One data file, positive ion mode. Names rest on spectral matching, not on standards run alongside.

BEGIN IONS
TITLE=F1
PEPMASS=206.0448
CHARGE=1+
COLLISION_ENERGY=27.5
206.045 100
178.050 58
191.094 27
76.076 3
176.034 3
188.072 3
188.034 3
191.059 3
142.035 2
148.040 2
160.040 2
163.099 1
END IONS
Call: Assigned ions: 188.034 C10H6NO3+, 178.050 C9H8NO3+, 176.034 C9H6NO3+. C10H8NO4+; most likely C10H7NO4 as [M+H]+. No structure assigned. Likely class: Quinolines and derivatives.
Chance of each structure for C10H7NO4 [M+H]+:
  32% xanthurenic acid, O=C(O)c1cc(O)c2cccc(O)c2n1
  8% 6-hydroxykynurenic acid, O=C(O)c1cc(=O)c2cc(O)ccc2[nH]1
  5% 5-hydroxy-1-oxo-2H-isoquinoline-3-carboxylic acid, O=C(O)c1cc2c(O)cccc2c(=O)[nH]1
  55% not listed

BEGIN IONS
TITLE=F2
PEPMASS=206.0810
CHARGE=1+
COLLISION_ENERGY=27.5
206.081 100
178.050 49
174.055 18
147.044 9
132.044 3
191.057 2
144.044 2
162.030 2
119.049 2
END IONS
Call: Fragment formulas: 178.050 C9H8NO3+, 174.055 C10H8NO2+, 147.044 C9H7O2+, 144.044 C9H6NO+, 132.044 C8H6NO+. The ion is C11H12NO3+.

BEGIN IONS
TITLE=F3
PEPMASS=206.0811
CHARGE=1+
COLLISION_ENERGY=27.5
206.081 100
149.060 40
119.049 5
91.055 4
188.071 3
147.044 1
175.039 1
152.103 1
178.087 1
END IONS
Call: Fragment formulas: 149.060 C9H9O2+, 119.049 C8H7O+. The ion is C11H12NO3+. Likely class: Isoquinolines and derivatives.

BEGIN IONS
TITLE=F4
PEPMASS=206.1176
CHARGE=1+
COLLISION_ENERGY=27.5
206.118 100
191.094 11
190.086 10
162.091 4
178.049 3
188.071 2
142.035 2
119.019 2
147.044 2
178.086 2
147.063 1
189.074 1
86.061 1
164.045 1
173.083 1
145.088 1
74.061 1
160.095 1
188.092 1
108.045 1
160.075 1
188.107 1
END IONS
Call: Assigned ions: 190.086 C11H12NO2+, 162.091 C10H12NO+, 147.044 C9H7O2+. C12H16NO2+; most likely C12H15NO2 as [M+H]+. No structure assigned.
Chance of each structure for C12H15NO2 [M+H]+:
  10% Dehydrosalsolidine, COc1cc2c(cc1OC)C(C)=NCC2
  90% not listed

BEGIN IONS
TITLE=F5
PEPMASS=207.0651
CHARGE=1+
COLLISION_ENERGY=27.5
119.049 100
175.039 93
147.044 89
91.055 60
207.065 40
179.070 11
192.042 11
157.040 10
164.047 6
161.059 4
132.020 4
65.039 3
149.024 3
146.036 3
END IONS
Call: Losses: CH4O (methanol) to 175.039. Neutral formula C11H12O5 ([M+H-H2O]+); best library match Sinapic acid, SMILES COc1cc(C=CC(=O)O)cc(OC)c1O. Compound class: Phenylpropanoids and polyketides > Cinnamic acids and derivatives.

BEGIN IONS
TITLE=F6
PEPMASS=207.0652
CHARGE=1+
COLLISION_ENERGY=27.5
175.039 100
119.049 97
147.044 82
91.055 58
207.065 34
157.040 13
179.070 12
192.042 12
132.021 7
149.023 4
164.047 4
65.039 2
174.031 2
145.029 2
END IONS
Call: Neutral losses: CO (carbon monoxide) to 179.070, CH4O (methanol) to 175.039. Characteristic ions: 147.044 coumaroyl acylium, 91.055 benzyl/tropylium. [M+H-H2O]+ of Sinapic acid (C11H12O5); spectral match. COc1cc(C=CC(=O)O)cc(OC)c1O. Class: Phenylpropanoids and polyketides / Cinnamic acids and derivatives.

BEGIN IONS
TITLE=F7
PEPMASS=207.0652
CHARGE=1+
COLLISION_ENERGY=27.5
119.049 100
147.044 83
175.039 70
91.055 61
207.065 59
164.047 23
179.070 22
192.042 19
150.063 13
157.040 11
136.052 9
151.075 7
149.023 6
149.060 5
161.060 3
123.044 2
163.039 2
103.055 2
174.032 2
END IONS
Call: Main product ions: 175.039 C10H7O3+, 147.044 C9H7O2+, 119.049 C8H7O+. Sinapic acid, C11H12O5, [M+H-H2O]+, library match (level 2). SMILES COc1cc(C=CC(=O)O)cc(OC)c1O. Class: Phenylpropanoids and polyketides > Cinnamic acids and derivatives.

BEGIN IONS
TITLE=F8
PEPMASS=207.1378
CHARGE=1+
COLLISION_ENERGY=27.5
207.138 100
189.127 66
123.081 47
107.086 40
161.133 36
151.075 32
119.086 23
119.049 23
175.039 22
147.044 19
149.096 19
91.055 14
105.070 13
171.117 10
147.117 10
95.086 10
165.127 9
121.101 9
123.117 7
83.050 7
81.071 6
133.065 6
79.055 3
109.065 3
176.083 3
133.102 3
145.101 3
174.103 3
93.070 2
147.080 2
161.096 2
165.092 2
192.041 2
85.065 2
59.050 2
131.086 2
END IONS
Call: Fragment formulas: 189.127 C13H17O+, 161.133 C12H17+, 123.081 C8H11O+, 107.086 C8H11+. The ion is C13H19O2+.
Chance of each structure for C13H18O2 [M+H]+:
  7% 4-Oxo-b-ionone, CC(=O)C=CC1=C(C)C(=O)CCC1(C)C
  5% 3,5,5-trimethyl-4-[(E)-3-oxobut-1-enyl]cyclohex-2-en-1-one, CC(=O)C=CC1C(C)=CC(=O)CC1(C)C
  5% CC1=CCC2(O1)C(C)=CC(=O)CC2(C)C
  83% not listed

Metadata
Organism listed for the study: Coptis chinensis
MS platform: Q Exactive
Dataset: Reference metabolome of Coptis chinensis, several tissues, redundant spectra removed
